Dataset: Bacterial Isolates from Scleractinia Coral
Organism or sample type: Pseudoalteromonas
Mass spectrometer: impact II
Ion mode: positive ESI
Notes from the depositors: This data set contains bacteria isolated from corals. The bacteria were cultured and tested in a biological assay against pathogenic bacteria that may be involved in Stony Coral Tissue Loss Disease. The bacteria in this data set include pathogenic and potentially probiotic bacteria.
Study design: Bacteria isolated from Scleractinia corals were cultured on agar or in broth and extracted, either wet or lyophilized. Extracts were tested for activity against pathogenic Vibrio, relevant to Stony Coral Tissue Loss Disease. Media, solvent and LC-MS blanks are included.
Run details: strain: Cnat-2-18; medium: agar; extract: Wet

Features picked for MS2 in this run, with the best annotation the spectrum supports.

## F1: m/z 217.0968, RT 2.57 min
72.0805 <5.2>;
103.0540 <11.6> C8H7+;
157.0757 <100.0> C10H9N2+;
199.0867 <24.0> C12H11N2O+;
217.0971 <64.4> precursor
Call: Likely formula C12H12N2O2 ([M+H]+, ion C12H13N2O2+). Class: Azoles.
Chance of each structure for C12H12N2O2 [M+H]+: 3-(5-phenyl-1H-imidazol-2-yl)propanoic acid, O=C(O)CCc1ncc(-c2ccccc2)[nH]1 0.44; not listed 0.56

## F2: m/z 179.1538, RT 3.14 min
82.0651 <3.3> C5H8N+;
110.0964 <11.9> C7H12N+;
123.0918 <16.5> C7H11N2+;
164.1304 <21.0> C10H16N2+•;
179.1543 <100.0> precursor
Call: Likely formula C11H18N2 ([M+H]+, ion C11H19N2+).
Chance of each structure for C11H18N2 [M+H]+: Cc1cnc(C)c(CCC(C)C)n1 0.12; CCc1c(C)nc2n1CCC(C)C2 0.04; not listed 0.84

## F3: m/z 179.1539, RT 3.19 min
82.0654 <3.1> C5H8N+;
123.0907 <12.2> C7H11N2+;
137.1066 <17.9> C8H13N2+;
163.1228 <19.8> C10H15N2+;
179.1537 <100.0> precursor
Call: Likely formula C11H18N2 ([M+H]+, ion C11H19N2+).
Chance of each structure for C11H18N2 [M+H]+: Cc1cnc(C)c(CCC(C)C)n1 0.33; 3,5-dimethyl-2-(3-methylbutyl)pyrazine, Cc1cnc(CCC(C)C)c(C)n1 0.10; 2-Isobutyl-3,5,6-trimethylpyrazine, Cc1nc(C)c(CC(C)C)nc1C 0.08; not listed 0.49

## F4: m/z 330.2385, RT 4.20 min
72.0808 <20.6> C4H10N+;
84.0808 <69.8> C5H10N+;
86.0965 <100.0> C5H12N+;
130.0863 <52.5> C6H12NO2+;
147.1127 <90.6> C6H15N2O2+;
156.1380 <22.4> C9H18NO+;
184.1325 <15.0> C10H18NO2+;
201.1225 <4.3> C9H17N2O3+;
330.2387 <55.1> precursor
Call: Likely formula C16H31N3O4 ([M+H]+, ion C16H32N3O4+).

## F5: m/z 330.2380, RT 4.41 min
72.0807 <31.2> C4H10N+;
84.0807 <76.3> C5H10N+;
86.0963 <92.3> C5H12N+;
130.0858 <58.4> C6H12NO2+;
147.1124 <100.0> C6H15N2O2+;
156.1378 <26.0> C9H18NO+;
184.1329 <14.4> C10H18NO2+;
185.1647 <3.3>;
213.1590 <3.5>;
330.2380 <66.3> precursor
Call: Likely formula C16H31N3O4 ([M+H]+, ion C16H32N3O4+).

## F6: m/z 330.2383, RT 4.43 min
72.0807 <34.4> C4H10N+;
84.0808 <77.4> C5H10N+;
86.0964 <94.0> C5H12N+;
130.0860 <60.3> C6H12NO2+;
136.0754 <13.0> C8H10NO+;
147.1123 <100.0> C6H15N2O2+;
156.1380 <21.9> C9H18NO+;
184.1331 <14.3> C10H18NO2+;
185.1649 <4.8> C10H21N2O+;
213.1600 <5.5> C11H21N2O2+;
330.2379 <63.6> precursor
Call: Likely formula C16H31N3O4 ([M+H]+, ion C16H32N3O4+).

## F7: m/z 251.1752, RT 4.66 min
84.0813 <5.4> C5H10N+;
120.0812 <4.6> C8H10N+;
191.1540 <94.7> C12H19N2+;
233.1643 <14.5> C14H21N2O+;
251.1750 <100.0> precursor
Call: Composition C14H23N2O2+; not identified further.

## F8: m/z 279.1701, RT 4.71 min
69.0704 <4.1> C5H9+;
86.0966 <100.0> C5H12N+;
103.0538 <8.9> C8H7+;
120.0807 <94.1> C8H10N+;
219.1859 <10.8>;
279.1702 <19.4> precursor
Call: Likely formula C15H22N2O3 ([M+H]+, ion C15H23N2O3+). Class: Carboxylic acids and derivatives.
Chance of each structure for C15H22N2O3 [M+H]+: H-Leu-Phe-OH, CC(C)CC(N)C(=O)NC(Cc1ccccc1)C(=O)O 0.11; H-Phe-Leu-OH, CC(C)CC(NC(=O)C(N)Cc1ccccc1)C(=O)O 0.04; not listed 0.85

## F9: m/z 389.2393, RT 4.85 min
72.0804 <3.2>;
86.0965 <100.0> C5H12N+;
128.1068 <6.5> C7H14NO+;
173.1283 <78.3> C8H17N2O2+;
189.1229 <77.4> C8H17N2O3+;
201.1230 <50.5> C9H17N2O3+;
314.2072 <20.2> C15H28N3O4+
Call: Likely formula C17H32N4O6 ([M+H]+, ion C17H33N4O6+). Class: Polypeptides.
Chance of each structure for C17H32N4O6 [M+H]+: CC(C)CC(NC(=O)C(N)CO)C(=O)NC(CC(C)C)C(=O)NCC(=O)O (in silico) 0.12; CCC(C)C(NC(=O)C(N)CO)C(=O)NC(CC(C)C)C(=O)NCC(=O)O (in silico) 0.03; not listed 0.85

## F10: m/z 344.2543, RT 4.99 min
70.0651 <8.0> C4H8N+;
84.0810 <44.9> C5H10N+;
86.0966 <100.0> C5H12N+;
116.0710 <8.1> C5H10NO2+;
147.1131 <55.0> C6H15N2O2+;
170.1536 <12.1> C10H20NO+;
198.1494 <9.2> C11H20NO2+;
227.1766 <3.2>;
344.2552 <37.5> precursor
Call: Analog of isoleucylisoleucyllysine (CCC(C)C(N)C(=O)NC(C(=O)NC(CCCCN)C(=O)O)C(C)CC); mass difference -29.0265, -CH3N. 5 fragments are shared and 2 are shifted. Ion C17H34N3O4+, neutral C17H33N3O4. The link is tentative.

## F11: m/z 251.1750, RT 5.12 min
84.0807 <4.2> C5H10N+;
149.1073 <5.9> C9H13N2+;
176.1305 <6.3>;
191.1541 <100.0> C12H19N2+;
233.1646 <13.5> C14H21N2O+;
251.1751 <70.4> precursor
Call: Composition C14H23N2O2+; not identified further.

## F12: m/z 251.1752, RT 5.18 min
149.1074 <6.1> C9H13N2+;
176.1308 <4.7>;
191.1541 <98.6> C12H19N2+;
233.1651 <12.0> C14H21N2O+;
251.1754 <100.0> precursor
Call: Composition C14H23N2O2+; not identified further.

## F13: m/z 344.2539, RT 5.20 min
70.0653 <7.8> C4H8N+;
84.0807 <45.6> C5H10N+;
86.0964 <100.0> C5H12N+;
130.0860 <33.4> C6H12NO2+;
147.1124 <86.0> C6H15N2O2+;
170.1533 <13.3> C10H20NO+;
185.1648 <5.4>;
198.1490 <17.9> C11H20NO2+;
229.1552 <5.4>;
344.2542 <56.4> precursor
Call: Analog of isoleucylisoleucyllysine (CCC(C)C(N)C(=O)NC(C(=O)NC(CCCCN)C(=O)O)C(C)CC); mass difference -29.0265, -CH3N. 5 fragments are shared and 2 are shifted. Formula C17H33N3O4, [M+H]+. Treat the relationship as a lead only.

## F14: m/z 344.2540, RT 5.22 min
70.0651 <5.8> C4H8N+;
84.0808 <42.0> C5H10N+;
86.0964 <100.0> C5H12N+;
130.0860 <35.0> C6H12NO2+;
147.1124 <85.1> C6H15N2O2+;
170.1543 <12.9> C10H20NO+;
185.1639 <5.5>;
198.1483 <14.8> C11H20NO2+;
213.1594 <6.8> C11H21N2O2+;
229.1544 <5.6>;
344.2533 <59.9> precursor
Call: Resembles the [M+H]+ spectrum of isoleucylisoleucyllysine (CCC(C)C(N)C(=O)NC(C(=O)NC(CCCCN)C(=O)O)C(C)CC, m/z 373.2809); the precursor differs by -CH3N. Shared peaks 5, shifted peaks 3. That gives C17H33N3O4 ([M+H]+). The link is tentative.

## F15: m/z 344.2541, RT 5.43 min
72.0810 <5.3> C4H10N+;
84.0809 <44.5> C5H10N+;
86.0965 <100.0> C5H12N+;
130.0863 <37.8> C6H12NO2+;
147.1127 <66.2> C6H15N2O2+;
170.1537 <12.4> C10H20NO+;
185.1645 <11.1>;
198.1490 <13.2> C11H20NO2+;
213.1594 <11.3> C11H21N2O2+;
344.2541 <52.0> precursor
Call: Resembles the [M+H]+ spectrum of isoleucylisoleucyllysine (CCC(C)C(N)C(=O)NC(C(=O)NC(CCCCN)C(=O)O)C(C)CC, m/z 373.2809); the precursor differs by -CH3N. 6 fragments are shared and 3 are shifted. So [M+H]+ of C17H33N3O4. The formula is firmer than the structure.

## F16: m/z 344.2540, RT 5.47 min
72.0807 <3.9> C4H10N+;
84.0808 <52.4> C5H10N+;
86.0965 <100.0> C5H12N+;
130.0861 <42.9> C6H12NO2+;
147.1127 <79.2> C6H15N2O2+;
170.1539 <14.9> C10H20NO+;
185.1647 <4.8>;
198.1489 <14.8> C11H20NO2+;
213.1594 <4.3> C11H21N2O2+;
344.2540 <59.1> precursor
Call: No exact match. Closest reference: isoleucylisoleucyllysine, CCC(C)C(N)C(=O)NC(C(=O)NC(CCCCN)C(=O)O)C(C)CC ([M+H]+ 373.2809), shifted by -29.0265 (-CH3N). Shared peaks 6, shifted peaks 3. Likely C17H33N3O4, observed as [M+H]+. Treat the relationship as a lead only.

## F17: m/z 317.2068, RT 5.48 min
70.0656 <4.9> C4H8N+;
86.0964 <21.0> C5H12N+;
98.0963 <17.7> C6H12N+;
120.0811 <5.0> C8H10N+;
132.1014 <3.5>;
158.1174 <100.0> C8H16NO2+;
159.1199 <9.0>;
205.0984 <4.0>;
317.2063 <22.3> precursor
Call: Likely formula C15H28N2O5 ([M+H]+, ion C15H29N2O5+). Class: Carboxylic acids and derivatives.

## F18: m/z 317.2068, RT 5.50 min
86.0964 <24.8> C5H12N+;
98.0964 <20.2> C6H12N+;
120.0805 <6.4> C8H10N+;
158.1173 <100.0> C8H16NO2+;
159.1207 <10.9>;
317.2067 <21.2> precursor
Call: Likely formula C15H28N2O5 ([M+H]+, ion C15H29N2O5+).

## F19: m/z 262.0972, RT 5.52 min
72.0806 <5.5>;
217.0760 <32.7> C15H9N2+;
219.0915 <13.4> C15H11N2+;
262.0973 <100.0> precursor
Call: Likely formula C16H11N3O ([M+H]+, ion C16H12N3O+).

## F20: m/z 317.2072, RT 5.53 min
86.0964 <51.4> C5H12N+;
98.0964 <17.8> C6H12N+;
120.0804 <15.4> C8H10N+;
132.0802 <5.3> C9H10N+;
146.0604 <4.4> C9H8NO+;
158.1172 <100.0> C8H16NO2+;
185.1281 <16.7> C9H17N2O2+;
205.0966 <9.7>;
301.1553 <7.4>;
317.2058 <26.8> precursor
Call: Likely formula C15H28N2O5 ([M+H]+, ion C15H29N2O5+). Class: Carboxylic acids and derivatives.

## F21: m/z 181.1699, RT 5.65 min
95.0847 <2.3> C7H11+;
123.0916 <32.9> C7H11N2+;
138.1150 <32.1>;
166.1457 <6.5>;
181.1696 <100.0> precursor
Call: Likely formula C11H20N2 ([M+H]+, ion C11H21N2+).
Chance of each structure: 1,3,4,5-tetramethyl-2-(2-methylpropyl)imidazol-1-ium, Cc1c(C)[n+](C)c(CC(C)C)n1C as [M]+ 0.12; 1,5-dimethyl-2-(2-methylpentan-2-yl)imidazole, CCCC(C)(C)c1ncc(C)n1C as [M+H]+ 0.03; not listed 0.85

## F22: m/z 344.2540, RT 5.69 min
84.0807 <41.6> C5H10N+;
86.0964 <100.0> C5H12N+;
130.0860 <38.4> C6H12NO2+;
147.1125 <84.1> C6H15N2O2+;
170.1537 <11.9> C10H20NO+;
185.1644 <27.8>;
198.1486 <12.2> C11H20NO2+;
213.1594 <31.9> C11H21N2O2+;
231.1700 <5.0> C11H23N2O3+;
344.2540 <65.7> precursor
Call: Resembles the [M+H]+ spectrum of isoleucylisoleucyllysine (CCC(C)C(N)C(=O)NC(C(=O)NC(CCCCN)C(=O)O)C(C)CC, m/z 373.2809); the precursor differs by -CH3N. (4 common, 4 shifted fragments) Likely C17H33N3O4, observed as [M+H]+. The link is tentative.

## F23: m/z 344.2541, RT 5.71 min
72.0809 <6.8> C4H10N+;
84.0809 <45.0> C5H10N+;
86.0964 <100.0> C5H12N+;
130.0861 <38.7> C6H12NO2+;
147.1125 <62.7> C6H15N2O2+;
170.1540 <10.1> C10H20NO+;
185.1645 <10.5>;
198.1486 <8.2> C11H20NO2+;
213.1591 <12.2> C11H21N2O2+;
231.1700 <3.0> C11H23N2O3+;
260.1961 <3.3> C12H26N3O3+;
344.2537 <48.5> precursor
Call: Level 3: related to the [M+H]+ ion of isoleucylisoleucyllysine, CCC(C)C(N)C(=O)NC(C(=O)NC(CCCCN)C(=O)O)C(C)CC, with -CH3N (-29.0265 Da). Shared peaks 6, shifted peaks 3. Likely C17H33N3O4, observed as [M+H]+. The scaffold is a hypothesis.

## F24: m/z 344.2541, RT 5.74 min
84.0807 <51.8> C5H10N+;
86.0964 <100.0> C5H12N+;
130.0861 <40.1> C6H12NO2+;
147.1126 <64.6> C6H15N2O2+;
170.1537 <9.2> C10H20NO+;
185.1644 <5.0>;
198.1483 <10.4> C11H20NO2+;
213.1594 <5.3> C11H21N2O2+;
344.2537 <49.9> precursor
Call: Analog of isoleucylisoleucyllysine (CCC(C)C(N)C(=O)NC(C(=O)NC(CCCCN)C(=O)O)C(C)CC); mass difference -29.0265, -CH3N. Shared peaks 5, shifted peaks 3. Ion C17H34N3O4+, neutral C17H33N3O4. The formula is firmer than the structure.

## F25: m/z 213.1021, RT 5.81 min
86.0961 <5.4>;
116.0496 <8.3> C8H6N+;
118.0652 <7.8> C8H8N+;
145.0757 <11.3> C9H9N2+;
158.0831 <9.8> C10H10N2+•;
185.1074 <16.7> C12H13N2+;
213.1020 <100.0> precursor
Call: Composition C13H13N2O+; not identified further.

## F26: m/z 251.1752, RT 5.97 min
84.0811 <2.5>;
120.0799 <3.5> C8H10N+;
149.1074 <34.4> C9H13N2+;
191.1542 <78.9> C12H19N2+;
233.1652 <23.9> C14H21N2O+;
249.1972 <5.0>;
251.1755 <100.0> precursor
Call: Composition C14H23N2O2+; not identified further.

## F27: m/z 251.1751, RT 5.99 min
84.0813 <5.0> C5H10N+;
149.1074 <39.4> C9H13N2+;
191.1538 <71.4> C12H19N2+;
233.1650 <22.8> C14H21N2O+;
251.1749 <100.0> precursor
Call: Composition C14H23N2O2+; not identified further.

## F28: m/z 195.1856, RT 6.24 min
86.0970 <3.5> C5H12N+;
109.0761 <24.2> C6H9N2+;
139.1225 <8.1> C8H15N2+;
152.1303 <27.7>;
165.1383 <15.5> C10H17N2+;
195.1854 <100.0> precursor
Call: Composition C12H23N2+; not identified further. Class: Azoles.

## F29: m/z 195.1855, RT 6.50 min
109.0757 <46.1> C6H9N2+;
123.0913 <6.3> C7H11N2+;
139.1227 <4.7> C8H15N2+;
152.1306 <35.9>;
165.1385 <5.5> C10H17N2+;
195.1851 <100.0> precursor
Call: Composition C12H23N2+; not identified further. Class: Azoles.

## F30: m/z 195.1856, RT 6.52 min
109.0760 <49.9> C6H9N2+;
139.1232 <3.6> C8H15N2+;
152.1304 <38.0>;
195.1852 <100.0> precursor
Call: Composition C12H23N2+; not identified further. Class: Azoles.

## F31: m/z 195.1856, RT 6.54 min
95.0861 <1.7>;
109.0762 <53.7> C6H9N2+;
139.1244 <2.1>;
152.1308 <41.3>;
195.1853 <100.0> precursor
Call: Composition C12H23N2+; not identified further.

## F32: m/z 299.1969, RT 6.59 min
70.0653 <20.7> C4H8N+;
130.0863 <100.0> C6H12NO2+;
142.1226 <12.0> C8H16NO+;
170.1177 <10.9> C9H16NO2+
Call: Likely formula C15H26N2O4 ([M+H]+, ion C15H27N2O4+).

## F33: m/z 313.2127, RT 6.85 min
70.0653 <18.5> C4H8N+;
86.0966 <14.7> C5H12N+;
116.0704 <7.9> C5H10NO2+;
130.0861 <100.0> C6H12NO2+;
184.1331 <13.1> C10H18NO2+;
223.2168 <13.6> C14H27N2+;
313.2114 <21.2> precursor
Call: Likely formula C16H28N2O4 ([M+H]+, ion C16H29N2O4+). Class: Carboxylic acids and derivatives.
Chance of each structure for C16H28N2O4 [M+H]+: CCCC(=O)NC(C(=O)N1CCCC1C(=O)OC)C(C)CC (in silico) 0.11; CCCC(=O)NC(CC(C)C)C(=O)N1CCCC1C(=O)OC (in silico) 0.03; not listed 0.86
